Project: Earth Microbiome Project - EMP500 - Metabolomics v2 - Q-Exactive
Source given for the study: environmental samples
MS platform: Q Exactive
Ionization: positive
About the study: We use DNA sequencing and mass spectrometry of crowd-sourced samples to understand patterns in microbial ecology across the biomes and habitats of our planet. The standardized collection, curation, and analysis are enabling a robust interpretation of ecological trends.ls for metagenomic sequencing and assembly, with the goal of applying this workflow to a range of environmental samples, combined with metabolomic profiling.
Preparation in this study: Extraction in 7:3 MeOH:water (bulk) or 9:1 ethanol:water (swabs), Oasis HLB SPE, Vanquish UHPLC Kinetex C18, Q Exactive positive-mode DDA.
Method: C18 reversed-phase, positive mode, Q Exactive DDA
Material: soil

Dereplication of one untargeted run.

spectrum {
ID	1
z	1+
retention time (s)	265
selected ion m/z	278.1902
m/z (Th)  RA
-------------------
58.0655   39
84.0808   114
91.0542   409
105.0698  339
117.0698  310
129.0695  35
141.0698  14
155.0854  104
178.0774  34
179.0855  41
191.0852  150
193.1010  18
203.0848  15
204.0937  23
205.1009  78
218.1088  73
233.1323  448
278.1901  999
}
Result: Neutral formula C20H23N ([M+H]+); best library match Amitriptyline, SMILES CN(C)CCC=C1c2ccccc2CCc2ccccc21. Compound class: Benzenoids / Dibenzocycloheptenes.
Peak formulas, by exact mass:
  278.1901 C20H24N+ (precursor)
  233.1323 C18H17+ (loss of C2H7N)
  218.1088 C17H14+•
  205.1009 C16H13+ (loss of C4H11N)
  193.1010 C15H13+ (loss of C5H11N)
  191.0852 C15H11+ (loss of C5H13N)
  179.0855 C14H11+ (loss of C6H13N)
  155.0854 C12H11+
  141.0698 C11H9+
  129.0695 C10H9+
  117.0698 C9H9+
  105.0698 C8H9+
  91.0542 C7H7+ benzyl/tropylium
  84.0808 C5H10N+
  58.0655 C3H8N+ dimethyliminium

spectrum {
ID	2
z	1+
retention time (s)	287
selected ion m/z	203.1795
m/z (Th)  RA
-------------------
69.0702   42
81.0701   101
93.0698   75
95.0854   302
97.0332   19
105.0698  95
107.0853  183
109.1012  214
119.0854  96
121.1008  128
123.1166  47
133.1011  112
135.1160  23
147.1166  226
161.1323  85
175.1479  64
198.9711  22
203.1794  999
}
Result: The ion is C15H23+.
Peak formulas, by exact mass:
  203.1794 C15H23+ (precursor)
  175.1479 C13H19+ (loss of C2H4)
  161.1323 C12H17+ (loss of C3H6)
  147.1166 C11H15+ (loss of C4H8)
  135.1160 C10H15+ (loss of C5H8)
  133.1011 C10H13+ (loss of C5H10)
  123.1166 C9H15+ (loss of C6H8)
  121.1008 C9H13+ (loss of C6H10)
  119.0854 C9H11+ (loss of C6H12)
  109.1012 C8H13+ (loss of C7H10)
  107.0853 C8H11+ (loss of C7H12)
  105.0698 C8H9+ (loss of C7H14)
  95.0854 C7H11+
  93.0698 C7H9+
  81.0701 C6H9+
  69.0702 C5H9+

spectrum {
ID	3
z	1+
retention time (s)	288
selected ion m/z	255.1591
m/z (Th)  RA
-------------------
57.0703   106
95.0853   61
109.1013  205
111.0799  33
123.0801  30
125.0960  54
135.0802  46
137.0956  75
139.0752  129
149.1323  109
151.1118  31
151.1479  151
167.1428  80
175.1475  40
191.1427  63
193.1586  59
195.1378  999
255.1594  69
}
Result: Ion C14H23O4+, likely [M+H]+ of C14H22O4; structure open.
Peak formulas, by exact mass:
  255.1594 C14H23O4+ (precursor)
  195.1378 C12H19O2+ (loss of C2H4O2)
  193.1586 C13H21O+ (loss of CH2O3)
  191.1427 C13H19O+ (loss of CH2O2 + H2O)
  175.1475 C13H19+ (loss of CH4O4)
  167.1428 C11H19O+ (loss of C3H4O3)
  151.1479 C11H19+
  149.1323 C11H17+
  139.0752 C8H11O2+
  137.0956 C9H13O+
  135.0802 C9H11O+
  125.0960 C8H13O+
  109.1013 C8H13+
  95.0853 C7H11+
  57.0703 C4H9+

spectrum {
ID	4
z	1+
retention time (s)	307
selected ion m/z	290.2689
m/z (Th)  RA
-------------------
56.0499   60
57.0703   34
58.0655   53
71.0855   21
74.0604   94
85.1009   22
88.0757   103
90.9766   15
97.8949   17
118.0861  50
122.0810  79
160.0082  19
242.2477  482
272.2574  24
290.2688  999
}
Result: Ion C16H36NO3+, likely [M+H]+ of C16H35NO3; structure open. Class: Organonitrogen compounds.
Chance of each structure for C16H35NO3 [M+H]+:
  N,N-bis(2-hydroxyethyl)dodecan-1-amine oxide, CCCCCCCCCCCC[N+]([O-])(CCO)CCO, p=0.49
  none of these, p=0.51
Peak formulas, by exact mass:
  290.2688 C16H36NO3+ (precursor)
  272.2574 C16H34NO2+ (loss of H2O)
  242.2477 C15H32NO+ (loss of CH4O2)
  122.0810 C4H12NO3+
  118.0861 C5H12NO2+
  88.0757 C4H10NO+
  85.1009 C6H13+
  74.0604 C3H8NO+
  71.0855 C5H11+
  58.0655 C3H8N+
  57.0703 C4H9+
  56.0499 C3H6N+

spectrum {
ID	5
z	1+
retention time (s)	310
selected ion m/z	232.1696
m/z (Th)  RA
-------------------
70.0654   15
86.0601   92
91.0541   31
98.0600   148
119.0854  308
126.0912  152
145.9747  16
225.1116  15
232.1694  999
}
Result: The ion is C15H22NO+.
Peak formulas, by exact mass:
  232.1694 C15H22NO+ (precursor)
  126.0912 C7H12NO+
  119.0854 C9H11+
  98.0600 C5H8NO+
  91.0541 C7H7+
  86.0601 C4H8NO+
  70.0654 C4H8N+

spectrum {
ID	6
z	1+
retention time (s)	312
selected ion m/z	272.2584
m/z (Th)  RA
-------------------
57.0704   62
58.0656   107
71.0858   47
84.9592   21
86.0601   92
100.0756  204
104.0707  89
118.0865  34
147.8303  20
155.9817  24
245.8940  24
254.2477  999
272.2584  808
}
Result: Ion C16H34NO2+, likely [M+H]+ of C16H33NO2; structure open.
Chance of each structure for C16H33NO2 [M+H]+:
  CCCCCCCCCCCCN1CCOC(O)C1 (in silico), p=0.11
  none of these, p=0.89
Peak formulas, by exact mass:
  272.2584 C16H34NO2+ (precursor)
  254.2477 C16H32NO+ (loss of H2O)
  104.0707 C4H10NO2+
  100.0756 C5H10NO+
  86.0601 C4H8NO+
  71.0858 C5H11+
  58.0656 C3H8N+
  57.0704 C4H9+

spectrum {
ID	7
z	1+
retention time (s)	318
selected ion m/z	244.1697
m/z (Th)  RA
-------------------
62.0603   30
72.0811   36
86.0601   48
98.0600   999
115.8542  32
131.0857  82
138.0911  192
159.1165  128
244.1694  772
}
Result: Ion formula probably C16H22NO+.
Peak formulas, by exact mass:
  244.1694 C16H22NO+ (precursor)
  159.1165 C12H15+ (loss of C4H7NO)
  138.0911 C8H12NO+
  131.0857 C10H11+
  98.0600 C5H8NO+
  86.0601 C4H8NO+

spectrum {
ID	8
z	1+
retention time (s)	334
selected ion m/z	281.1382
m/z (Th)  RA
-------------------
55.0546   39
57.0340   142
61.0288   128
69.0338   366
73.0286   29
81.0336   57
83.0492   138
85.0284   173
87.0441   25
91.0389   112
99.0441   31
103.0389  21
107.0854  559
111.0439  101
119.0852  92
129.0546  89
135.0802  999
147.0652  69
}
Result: The ion is C15H21O5+.
Chance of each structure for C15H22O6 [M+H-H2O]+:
  Cc1ccc(C2OC(CO)C(O)C(C(O)CO)O2)cc1C, p=0.27
  Cc1ccc(C2OCC(O)C(C(O)C(O)CO)O2)cc1C, p=0.09
  Cc1ccc(C2OCC(O)C(C(O)C(O)CO)O2)c(C)c1, p=0.07
  none of these, p=0.57
Peak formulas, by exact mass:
  147.0652 C6H11O4+
  135.0802 C9H11O+
  129.0546 C6H9O3+
  119.0852 C9H11+
  111.0439 C6H7O2+
  107.0854 C8H11+
  91.0389 C3H7O3+
  85.0284 C4H5O2+
  83.0492 C5H7O+
  81.0336 C5H5O+
  69.0338 C4H5O+
  61.0288 C2H5O2+
  57.0340 C3H5O+

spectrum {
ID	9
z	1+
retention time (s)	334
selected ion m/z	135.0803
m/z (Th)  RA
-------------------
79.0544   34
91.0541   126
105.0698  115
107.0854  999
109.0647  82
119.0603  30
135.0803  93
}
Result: The ion is C9H11O+. Class: Benzene and substituted derivatives.
Peak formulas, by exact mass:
  135.0803 C9H11O+ (precursor)
  109.0647 C7H9O+ (loss of C2H2)
  107.0854 C8H11+ (loss of CO)
  105.0698 C8H9+ (loss of CH2O)
  91.0541 C7H7+ (loss of C2H4O)

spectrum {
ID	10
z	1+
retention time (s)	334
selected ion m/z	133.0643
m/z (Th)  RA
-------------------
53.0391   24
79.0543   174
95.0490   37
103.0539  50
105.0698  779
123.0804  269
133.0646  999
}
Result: The ion is C9H9O+. Class: Benzene and substituted derivatives.
Peak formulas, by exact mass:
  133.0646 C9H9O+ (precursor)
  105.0698 C8H9+ (loss of CO)
  103.0539 C8H7+ (loss of CH2O)
  95.0490 C6H7O+ (loss of C3H2)
  79.0543 C6H7+ (loss of C3H2O)

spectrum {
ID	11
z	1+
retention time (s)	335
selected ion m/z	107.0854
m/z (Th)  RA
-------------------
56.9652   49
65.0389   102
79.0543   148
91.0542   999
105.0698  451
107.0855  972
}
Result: The ion is C8H11+.
Peak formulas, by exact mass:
  107.0855 C8H11+ (precursor)
  91.0542 C7H7+ (loss of CH4)
  79.0543 C6H7+ (loss of C2H4)
  65.0389 C5H5+ (loss of C3H6)

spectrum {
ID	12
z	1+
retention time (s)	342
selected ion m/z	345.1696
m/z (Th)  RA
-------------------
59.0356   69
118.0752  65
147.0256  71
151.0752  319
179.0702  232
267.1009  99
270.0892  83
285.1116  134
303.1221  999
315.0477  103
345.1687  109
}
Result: The ion is C20H25O5+.
Peak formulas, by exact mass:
  345.1687 C20H25O5+ (precursor)
  303.1221 C17H19O5+ (loss of C3H6)
  285.1116 C17H17O4+ (loss of C3H8O)
  267.1009 C17H15O3+ (loss of C3H10O2)
  179.0702 C10H11O3+
  151.0752 C9H11O2+

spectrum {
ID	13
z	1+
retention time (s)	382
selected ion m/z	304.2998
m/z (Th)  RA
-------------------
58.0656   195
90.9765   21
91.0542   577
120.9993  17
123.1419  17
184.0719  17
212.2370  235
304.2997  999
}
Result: The ion is C21H38N+. Class: Benzene and substituted derivatives.
Peak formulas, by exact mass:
  304.2997 C21H38N+ (precursor)
  212.2370 C14H30N+ (loss of C7H8)
  91.0542 C7H7+
  58.0656 C3H8N+

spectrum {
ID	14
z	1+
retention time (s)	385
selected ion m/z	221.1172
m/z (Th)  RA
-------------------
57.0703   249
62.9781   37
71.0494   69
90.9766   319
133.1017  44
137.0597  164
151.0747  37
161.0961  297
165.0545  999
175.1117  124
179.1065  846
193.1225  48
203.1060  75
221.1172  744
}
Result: The ion is C13H17O3+.
Peak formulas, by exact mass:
  221.1172 C13H17O3+ (precursor)
  203.1060 C13H15O2+ (loss of H2O)
  193.1225 C12H17O2+ (loss of CO)
  179.1065 C11H15O2+ (loss of C2H2O)
  175.1117 C12H15O+ (loss of CH2O2)
  165.0545 C9H9O3+ (loss of C4H8)
  161.0961 C11H13O+ (loss of C2H4O2)
  137.0597 C8H9O2+ (loss of C5H8O)
  133.1017 C10H13+ (loss of C3H4O3)
  71.0494 C4H7O+
  57.0703 C4H9+

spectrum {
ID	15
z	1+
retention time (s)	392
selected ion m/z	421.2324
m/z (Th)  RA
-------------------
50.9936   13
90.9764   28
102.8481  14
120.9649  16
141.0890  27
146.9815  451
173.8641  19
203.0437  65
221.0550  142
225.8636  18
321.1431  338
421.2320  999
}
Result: Ion C18H39NaO7P+, likely [M+Na]+ of C18H39O7P; structure open. Class: Organic phosphoric acids and derivatives.
Chance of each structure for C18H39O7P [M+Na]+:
  Tri(butoxyethyl)phosphate, CCCCOCCOP(=O)(OCCOCCCC)OCCOCCCC, p=0.17
  none of these, p=0.83
Peak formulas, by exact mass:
  421.2320 C18H39NaO7P+ (precursor)
  321.1431 C12H27NaO6P+
  221.0550 C6H15NaO5P+
  203.0437 C6H13NaO4P+
  146.9815 C2H5NaO4P+
  141.0890 C6H14NaO2+

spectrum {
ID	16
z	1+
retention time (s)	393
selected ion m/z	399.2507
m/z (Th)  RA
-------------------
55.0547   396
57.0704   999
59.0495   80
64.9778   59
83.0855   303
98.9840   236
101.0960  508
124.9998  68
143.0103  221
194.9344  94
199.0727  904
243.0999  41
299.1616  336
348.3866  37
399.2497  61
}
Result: The ion is C18H40O7P+.
Peak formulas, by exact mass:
  399.2497 C18H40O7P+ (precursor)
  299.1616 C12H28O6P+
  243.0999 C8H20O6P+
  199.0727 C6H16O5P+
  143.0103 C2H8O5P+
  124.9998 C2H6O4P+
  101.0960 C6H13O+
  98.9840 H4O4P+
  83.0855 C6H11+
  59.0495 C3H7O+
  57.0704 C4H9+
  55.0547 C4H7+

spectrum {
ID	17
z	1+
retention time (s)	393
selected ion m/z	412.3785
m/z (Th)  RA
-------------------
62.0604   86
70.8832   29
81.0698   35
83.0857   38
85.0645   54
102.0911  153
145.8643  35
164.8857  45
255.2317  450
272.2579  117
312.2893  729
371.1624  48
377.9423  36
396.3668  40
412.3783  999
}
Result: Ion C25H50NO3+, likely [M+H]+ of C25H49NO3; structure open. Class: Fatty Acyls.
Chance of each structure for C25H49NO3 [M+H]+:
  CCCCCCCCCCCCCC(=O)OCCN1C(C)(C)CC(O)CC1(C)C (in silico), p=0.18
  none of these, p=0.82
Peak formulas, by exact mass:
  412.3783 C25H50NO3+ (precursor)
  312.2893 C19H38NO2+
  272.2579 C16H34NO2+
  255.2317 C16H31O2+
  102.0911 C5H12NO+
  85.0645 C5H9O+
  83.0857 C6H11+
  81.0698 C6H9+
  62.0604 C2H8NO+

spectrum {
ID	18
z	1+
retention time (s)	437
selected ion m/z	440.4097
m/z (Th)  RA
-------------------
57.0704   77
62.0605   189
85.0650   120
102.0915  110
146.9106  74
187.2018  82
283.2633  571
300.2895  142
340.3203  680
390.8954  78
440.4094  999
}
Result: Ion C27H54NO3+, likely [M+H]+ of C27H53NO3; structure open.
Chance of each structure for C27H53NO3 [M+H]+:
  CCCCCCCCCCCCCCCC(=O)OCCN1C(C)(C)CC(O)CC1(C)C (in silico), p=0.20
  none of these, p=0.80
Peak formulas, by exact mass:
  440.4094 C27H54NO3+ (precursor)
  340.3203 C21H42NO2+
  300.2895 C18H38NO2+
  283.2633 C18H35O2+
  102.0915 C5H12NO+
  85.0650 C5H9O+
  62.0605 C2H8NO+
  57.0704 C4H9+

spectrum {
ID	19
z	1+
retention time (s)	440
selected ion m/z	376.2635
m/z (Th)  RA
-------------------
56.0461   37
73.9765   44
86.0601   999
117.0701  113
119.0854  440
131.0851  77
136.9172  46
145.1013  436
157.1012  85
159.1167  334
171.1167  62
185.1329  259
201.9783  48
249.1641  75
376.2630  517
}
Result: Ion formula probably C26H34NO+.
Peak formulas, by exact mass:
  376.2630 C26H34NO+ (precursor)
  249.1641 C19H21+
  185.1329 C14H17+
  171.1167 C13H15+
  159.1167 C12H15+
  157.1012 C12H13+
  145.1013 C11H13+
  131.0851 C10H11+
  119.0854 C9H11+
  117.0701 C9H9+
  86.0601 C4H8NO+

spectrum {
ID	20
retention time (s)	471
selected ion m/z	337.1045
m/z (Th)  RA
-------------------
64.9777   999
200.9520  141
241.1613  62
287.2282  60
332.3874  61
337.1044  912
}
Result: No annotation.

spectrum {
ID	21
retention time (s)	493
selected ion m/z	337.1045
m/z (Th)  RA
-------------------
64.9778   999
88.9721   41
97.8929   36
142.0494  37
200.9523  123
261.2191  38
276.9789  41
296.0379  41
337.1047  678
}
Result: Unassigned.

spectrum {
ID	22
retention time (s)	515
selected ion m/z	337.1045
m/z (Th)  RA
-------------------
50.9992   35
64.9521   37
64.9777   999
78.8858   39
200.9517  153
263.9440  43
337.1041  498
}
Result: Not annotated.

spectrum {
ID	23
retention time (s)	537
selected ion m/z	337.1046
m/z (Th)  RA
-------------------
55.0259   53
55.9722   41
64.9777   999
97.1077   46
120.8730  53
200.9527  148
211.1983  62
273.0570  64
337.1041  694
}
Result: Not annotated.

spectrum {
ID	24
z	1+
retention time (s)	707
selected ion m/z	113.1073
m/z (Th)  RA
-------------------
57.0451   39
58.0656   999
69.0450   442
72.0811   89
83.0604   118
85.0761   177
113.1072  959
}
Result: Ion C6H13N2+, likely [M+H]+ of C6H12N2; structure open. Class: Organonitrogen compounds.
Chance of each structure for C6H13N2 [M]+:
  cyanomethyl-ethyl-dimethylazanium, CC[N+](C)(C)CC#N, p=0.15
  none of these, p=0.85
Peak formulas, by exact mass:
  113.1072 C6H13N2+ (precursor)
  85.0761 C4H9N2+ (loss of C2H4)
  83.0604 C4H7N2+ (loss of C2H6)
  72.0811 C4H10N+ (loss of C2H3N)
  69.0450 C3H5N2+ (loss of C3H8)
  58.0656 C3H8N+ (loss of C3H5N)

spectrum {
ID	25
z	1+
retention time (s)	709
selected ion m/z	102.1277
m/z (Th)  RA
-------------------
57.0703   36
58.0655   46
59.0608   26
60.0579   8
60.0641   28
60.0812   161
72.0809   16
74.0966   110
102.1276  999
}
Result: The ion is C6H16N+. Class: Organonitrogen compounds.
Peak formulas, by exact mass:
  102.1276 C6H16N+ (precursor)
  74.0966 C4H12N+ (loss of C2H4)
  72.0809 C4H10N+ (loss of C2H6)
  60.0812 C3H10N+ (loss of C3H6)
  58.0655 C3H8N+ (loss of C3H8)
  57.0703 C4H9+ (loss of C2H7N)

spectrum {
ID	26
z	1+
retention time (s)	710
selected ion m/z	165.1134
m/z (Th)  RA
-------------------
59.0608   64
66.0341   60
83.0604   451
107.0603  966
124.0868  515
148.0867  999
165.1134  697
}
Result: The ion is C8H13N4+.
Peak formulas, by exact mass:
  165.1134 C8H13N4+ (precursor)
  148.0867 C8H10N3+ (loss of NH3)
  124.0868 C6H10N3+ (loss of C2H3N)
  107.0603 C6H7N2+ (loss of C2H6N2)
  83.0604 C4H7N2+ (loss of C4H6N2)
  66.0341 C4H4N+ (loss of C4H9N3)
  59.0608 C2H7N2+

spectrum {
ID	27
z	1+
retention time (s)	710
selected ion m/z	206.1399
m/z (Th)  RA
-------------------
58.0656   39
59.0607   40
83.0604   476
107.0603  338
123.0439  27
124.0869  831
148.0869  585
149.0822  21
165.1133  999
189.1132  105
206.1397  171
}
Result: The ion is C10H16N5+.
Peak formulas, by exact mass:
  206.1397 C10H16N5+ (precursor)
  189.1132 C10H13N4+ (loss of NH3)
  165.1133 C8H13N4+ (loss of C2H3N)
  148.0869 C8H10N3+ (loss of C2H6N2)
  124.0869 C6H10N3+ (loss of C4H6N2)
  107.0603 C6H7N2+ (loss of C4H9N3)
  83.0604 C4H7N2+
  59.0607 C2H7N2+
